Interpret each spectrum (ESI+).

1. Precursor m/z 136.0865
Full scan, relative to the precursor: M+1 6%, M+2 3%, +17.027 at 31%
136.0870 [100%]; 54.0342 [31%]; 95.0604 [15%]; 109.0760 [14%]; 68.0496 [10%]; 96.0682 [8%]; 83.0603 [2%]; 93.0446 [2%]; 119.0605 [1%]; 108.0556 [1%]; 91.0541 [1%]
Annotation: The ion is C7H10N3+. tR 98 s.
Peaks:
  54.0342 C3H4N+
  68.0496 C4H6N+
  83.0603 C4H7N2+
  93.0446 C5H5N2+
  95.0604 C5H7N2+
  109.0760 C6H9N2+
  119.0605 C7H7N2+
  136.0870 precursor

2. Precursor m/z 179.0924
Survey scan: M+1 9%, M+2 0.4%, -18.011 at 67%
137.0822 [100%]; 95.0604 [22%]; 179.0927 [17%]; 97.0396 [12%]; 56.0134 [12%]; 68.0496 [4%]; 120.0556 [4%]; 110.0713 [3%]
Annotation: The ion is C8H11N4O+. tR 105 s.
Peaks:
  56.0134 C2H2NO+
  95.0604 C5H7N2+
  97.0396 C4H5N2O+
  137.0822 C6H9N4+
  179.0927 precursor

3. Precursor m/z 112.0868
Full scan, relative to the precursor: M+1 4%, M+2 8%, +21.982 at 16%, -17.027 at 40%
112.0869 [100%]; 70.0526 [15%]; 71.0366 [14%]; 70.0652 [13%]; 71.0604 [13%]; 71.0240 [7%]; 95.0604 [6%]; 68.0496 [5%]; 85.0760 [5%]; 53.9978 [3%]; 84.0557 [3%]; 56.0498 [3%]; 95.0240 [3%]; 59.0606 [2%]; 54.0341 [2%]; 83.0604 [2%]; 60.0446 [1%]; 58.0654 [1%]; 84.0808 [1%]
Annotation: The ion is C5H10N3+. tR 114 s.
Peaks:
  54.0341 C3H4N+
  56.0498 C3H6N+
  58.0654 C3H8N+
  59.0606 C2H7N2+
  68.0496 C4H6N+
  70.0652 C4H8N+
  71.0604 C3H7N2+
  83.0604 C4H7N2+
  84.0557 C3H6N3+
  85.0760 C4H9N2+
  95.0604 C5H7N2+
  112.0869 precursor

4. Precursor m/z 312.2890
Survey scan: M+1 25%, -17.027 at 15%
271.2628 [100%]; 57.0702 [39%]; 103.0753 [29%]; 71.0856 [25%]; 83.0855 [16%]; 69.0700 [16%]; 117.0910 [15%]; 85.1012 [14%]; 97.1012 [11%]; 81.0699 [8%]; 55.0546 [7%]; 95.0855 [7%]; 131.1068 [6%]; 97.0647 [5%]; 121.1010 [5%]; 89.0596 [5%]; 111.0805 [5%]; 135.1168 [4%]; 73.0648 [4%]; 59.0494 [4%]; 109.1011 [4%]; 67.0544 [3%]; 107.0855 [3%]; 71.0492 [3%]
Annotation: Ion formula probably C19H38NO2+. tR 119 s.
Peaks:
  55.0546 C4H7+
  57.0702 C4H9+
  69.0700 C5H9+
  71.0856 C5H11+
  81.0699 C6H9+
  83.0855 C6H11+
  85.1012 C6H13+
  95.0855 C7H11+
  97.0647 C6H9O+
  97.1012 C7H13+
  103.0753 C5H11O2+
  111.0805 C7H11O+
  117.0910 C6H13O2+
  121.1010 C9H13+
  131.1068 C7H15O2+
  135.1168 C10H15+
  271.2628 C17H35O2+

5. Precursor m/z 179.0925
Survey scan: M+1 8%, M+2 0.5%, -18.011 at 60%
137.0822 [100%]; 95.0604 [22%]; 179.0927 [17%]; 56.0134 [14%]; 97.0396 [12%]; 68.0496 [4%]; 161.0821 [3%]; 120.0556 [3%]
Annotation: The ion is C8H11N4O+. tR 148 s.
Peaks:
  56.0134 C2H2NO+
  95.0604 C5H7N2+
  97.0396 C4H5N2O+
  137.0822 C6H9N4+
  179.0927 precursor

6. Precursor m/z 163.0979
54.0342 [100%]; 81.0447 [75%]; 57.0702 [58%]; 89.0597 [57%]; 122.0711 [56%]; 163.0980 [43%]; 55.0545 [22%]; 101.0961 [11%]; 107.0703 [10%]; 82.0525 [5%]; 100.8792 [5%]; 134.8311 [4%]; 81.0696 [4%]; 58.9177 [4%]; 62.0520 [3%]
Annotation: The ion is C8H11N4+. tR 170 s.
Peaks:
  54.0342 C3H4N+
  55.0545 C4H7+
  57.0702 C4H9+
  81.0447 C4H5N2+
  122.0711 C6H8N3+
  163.0980 precursor

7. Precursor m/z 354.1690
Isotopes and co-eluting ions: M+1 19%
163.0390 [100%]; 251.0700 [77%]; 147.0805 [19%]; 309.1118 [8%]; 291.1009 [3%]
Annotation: Ion formula probably C21H24NO4+. tR 185 s.
Peaks:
  147.0805 C10H11O+
  163.0390 C9H7O3+
  251.0700 C16H11O3+
  309.1118 C19H17O4+

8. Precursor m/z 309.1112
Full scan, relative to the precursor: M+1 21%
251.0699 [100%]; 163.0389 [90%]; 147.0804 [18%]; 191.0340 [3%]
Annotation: Likely formula C19H16O4 ([M+H]+, ion C19H17O4+). tR 189 s.
Peaks:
  147.0804 C10H11O+
  163.0389 C9H7O3+
  251.0699 C16H11O3+

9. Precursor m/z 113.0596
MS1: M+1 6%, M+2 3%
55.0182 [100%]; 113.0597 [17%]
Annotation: The ion is C6H9O2+. tR 225 s.
Peaks:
  55.0182 C3H3O+
  113.0597 precursor

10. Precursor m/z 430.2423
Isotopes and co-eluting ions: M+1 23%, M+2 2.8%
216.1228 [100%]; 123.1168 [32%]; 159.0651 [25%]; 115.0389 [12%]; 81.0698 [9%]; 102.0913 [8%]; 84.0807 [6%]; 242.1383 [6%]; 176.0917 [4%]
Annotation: The ion is C21H36NO8+. Class: Carboxylic acids and derivatives. tR 227 s.
Peaks:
  81.0698 C6H9+
  84.0807 C5H10N+
  102.0913 C5H12NO+
  115.0389 C5H7O3+
  123.1168 C9H15+
  159.0651 C7H11O4+
  176.0917 C7H14NO4+
  216.1228 C10H18NO4+
  242.1383 C12H20NO4+

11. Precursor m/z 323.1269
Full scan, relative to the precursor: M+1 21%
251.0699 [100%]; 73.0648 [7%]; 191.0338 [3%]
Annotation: Level 2: Pyranocoumarin | C20H18O4 | [M+H]+ | COC1(C)CC(c2ccccc2)c2c(c3ccccc3oc2=O)O1. tR 230 s.
Peaks:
  73.0648 C4H9O+
  191.0338 C10H7O4+
  251.0699 C16H11O3+

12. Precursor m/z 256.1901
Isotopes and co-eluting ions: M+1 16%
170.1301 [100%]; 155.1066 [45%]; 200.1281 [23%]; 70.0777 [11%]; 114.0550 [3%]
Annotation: Formula only (level 4): C14H25NO3, [M+H]+. tR 230 s.
Peaks:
  155.1066 C9H15O2+
  200.1281 C10H18NO3+

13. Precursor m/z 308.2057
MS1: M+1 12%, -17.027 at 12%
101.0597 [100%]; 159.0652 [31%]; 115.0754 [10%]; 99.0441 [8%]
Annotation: The ion is C14H30NO6+. tR 233 s.
Peaks:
  99.0441 C5H7O2+
  101.0597 C5H9O2+
  115.0754 C6H11O2+
  159.0652 C7H11O4+

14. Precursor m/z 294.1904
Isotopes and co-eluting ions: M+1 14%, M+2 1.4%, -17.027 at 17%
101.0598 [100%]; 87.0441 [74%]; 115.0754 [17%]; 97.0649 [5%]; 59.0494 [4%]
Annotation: The ion is C13H28NO6+. tR 235 s.
Peaks:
  87.0441 C4H7O2+
  97.0649 C6H9O+
  101.0598 C5H9O2+
  115.0754 C6H11O2+

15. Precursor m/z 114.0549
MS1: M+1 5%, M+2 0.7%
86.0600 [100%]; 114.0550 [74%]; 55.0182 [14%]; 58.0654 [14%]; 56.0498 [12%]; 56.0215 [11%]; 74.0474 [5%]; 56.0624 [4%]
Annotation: The ion is C5H8NO2+. tR 240 s.
Peaks:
  55.0182 C3H3O+
  56.0498 C3H6N+
  58.0654 C3H8N+
  86.0600 C4H8NO+
  114.0550 precursor

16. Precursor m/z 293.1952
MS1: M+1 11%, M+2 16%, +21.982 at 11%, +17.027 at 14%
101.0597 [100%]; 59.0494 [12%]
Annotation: Likely formula C14H28O6 ([M+H]+, ion C14H29O6+). tR 242 s.
Peaks:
  59.0494 C3H7O+
  101.0597 C5H9O2+

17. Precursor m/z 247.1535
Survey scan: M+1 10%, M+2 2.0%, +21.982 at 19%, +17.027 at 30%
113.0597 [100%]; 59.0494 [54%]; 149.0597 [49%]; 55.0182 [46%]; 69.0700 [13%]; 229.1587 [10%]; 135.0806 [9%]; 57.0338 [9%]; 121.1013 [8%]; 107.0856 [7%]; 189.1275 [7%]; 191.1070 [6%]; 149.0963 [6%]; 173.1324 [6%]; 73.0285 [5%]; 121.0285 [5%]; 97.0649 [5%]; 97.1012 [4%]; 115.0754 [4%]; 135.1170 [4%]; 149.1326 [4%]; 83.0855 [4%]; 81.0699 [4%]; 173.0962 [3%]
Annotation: Likely formula C12H22O5 ([M+H]+, ion C12H23O5+). tR 242 s.
Peaks:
  55.0182 C3H3O+
  57.0338 C3H5O+
  59.0494 C3H7O+
  69.0700 C5H9+
  73.0285 C3H5O2+
  97.0649 C6H9O+
  97.1012 C7H13+
  107.0856 C8H11+
  113.0597 C6H9O2+
  115.0754 C6H11O2+
  121.0285 C7H5O2+
  121.1013 C9H13+
  135.0806 C9H11O+
  135.1170 C10H15+
  149.0597 C9H9O2+
  149.0963 C10H13O+
  149.1326 C11H17+

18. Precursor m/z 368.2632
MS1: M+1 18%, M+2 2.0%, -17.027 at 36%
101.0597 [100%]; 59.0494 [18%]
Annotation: Likely formula C17H34O7 ([M+NH4]+, ion C17H38NO7+). tR 242 s.
Peaks:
  59.0494 C3H7O+
  101.0597 C5H9O2+
Structure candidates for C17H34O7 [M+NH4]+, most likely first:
  CC(=O)OCC(C)OCC(C)OCC(C)OCC(C)OCC(C)O (in silico), p=0.08
  CC(=O)OCCCOCCCOCCCOCCCOCCCO (in silico), p=0.05
  CC(=O)OC(C)COC(C)COC(C)COC(C)COC(C)CO (in silico), p=0.03
  other, p=0.84

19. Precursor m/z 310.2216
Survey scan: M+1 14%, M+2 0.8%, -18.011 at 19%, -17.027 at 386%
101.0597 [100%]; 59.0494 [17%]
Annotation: Likely formula C14H28O6 ([M+NH4]+, ion C14H32NO6+). tR 244 s.
Peaks:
  59.0494 C3H7O+
  101.0597 C5H9O2+

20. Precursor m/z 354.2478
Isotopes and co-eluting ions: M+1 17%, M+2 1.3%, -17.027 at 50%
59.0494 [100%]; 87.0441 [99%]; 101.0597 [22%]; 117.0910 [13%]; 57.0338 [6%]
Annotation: Likely formula C16H32O7 ([M+NH4]+, ion C16H36NO7+). tR 245 s.
Peaks:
  57.0338 C3H5O+
  59.0494 C3H7O+
  87.0441 C4H7O2+
  101.0597 C5H9O2+
  117.0910 C6H13O2+

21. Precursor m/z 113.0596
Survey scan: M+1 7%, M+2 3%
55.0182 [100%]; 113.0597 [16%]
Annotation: The ion is C6H9O2+. tR 246 s.
Peaks:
  55.0182 C3H3O+
  113.0597 precursor

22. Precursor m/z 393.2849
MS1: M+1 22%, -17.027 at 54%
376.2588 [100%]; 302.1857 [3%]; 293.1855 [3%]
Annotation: Ion formula probably C21H37N4O3+. tR 246 s.
Peaks:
  376.2588 C21H34N3O3+
Structure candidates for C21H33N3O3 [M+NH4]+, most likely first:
  CC(C)(C)C(=O)Nc1cc(NC(=O)C(C)(C)C)cc(NC(=O)C(C)(C)C)c1, p=0.50
  other, p=0.50

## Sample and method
MS platform: Thermo Exactive Plus Orbitrap
Method: HILIC, positive mode
Run type: blank
Study: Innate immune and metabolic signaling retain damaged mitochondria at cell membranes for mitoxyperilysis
